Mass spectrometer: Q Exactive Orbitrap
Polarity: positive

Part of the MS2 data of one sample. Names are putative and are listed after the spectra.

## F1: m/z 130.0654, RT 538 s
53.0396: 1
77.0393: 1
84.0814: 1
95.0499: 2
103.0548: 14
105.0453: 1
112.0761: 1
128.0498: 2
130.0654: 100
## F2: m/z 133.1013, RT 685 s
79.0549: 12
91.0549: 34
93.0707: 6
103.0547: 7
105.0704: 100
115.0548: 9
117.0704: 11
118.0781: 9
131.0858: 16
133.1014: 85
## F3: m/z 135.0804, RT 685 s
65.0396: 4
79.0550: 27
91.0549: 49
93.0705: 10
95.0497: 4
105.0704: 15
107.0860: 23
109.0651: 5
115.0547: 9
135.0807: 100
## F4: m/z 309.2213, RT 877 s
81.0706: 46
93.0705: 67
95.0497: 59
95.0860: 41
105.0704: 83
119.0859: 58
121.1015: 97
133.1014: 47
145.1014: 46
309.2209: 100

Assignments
F1 (130.0654): The ion is C9H8N+.
Peak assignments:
- 53.0396 C4H5+
- 77.0393 C6H5+
- 103.0548 C8H7+
- 130.0654 C9H8N+ precursor
F2 (133.1013): The ion is C10H13+.
Peak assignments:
- 79.0549 C6H7+
- 91.0549 C7H7+
- 93.0707 C7H9+
- 103.0547 C8H7+
- 105.0704 C8H9+
- 117.0704 C9H9+
- 133.1014 C10H13+ precursor
F3 (135.0804): The ion is C9H11O+.
Peak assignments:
- 65.0396 C5H5+
- 79.0550 C6H7+
- 91.0549 C7H7+
- 93.0705 C7H9+
- 95.0497 C6H7O+
- 105.0704 C8H9+
- 107.0860 C8H11+
- 109.0651 C7H9O+
- 135.0807 C9H11O+ precursor
F4 (309.2213): The ion is C22H29O+.
Peak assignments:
- 81.0706 C6H9+
- 93.0705 C7H9+
- 95.0497 C6H7O+
- 95.0860 C7H11+
- 105.0704 C8H9+
- 119.0859 C9H11+
- 121.1015 C9H13+
- 133.1014 C10H13+
- 145.1014 C11H13+
- 309.2209 C22H29O+ precursor
Structure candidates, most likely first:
- CC(C=CC=C(C)C=CC1C(C)=CC(O)CC1(C)C)=CC=CC=O as [M+H-H2O]+ (0.19)
- CC(C=CC=C(C)C=CC=CC1=C(C)C=CCC1(C)C)=CC=O as [M+H]+ (0.11)
- 2,6,11,15-tetramethyloctadeca-2,4,6,8,10,12,14,16-octaenal, CC=CC(C)=CC=CC(C)=CC=CC=C(C)C=CC=C(C)C=O as [M+H]+ (0.04)
- none of these (0.66)
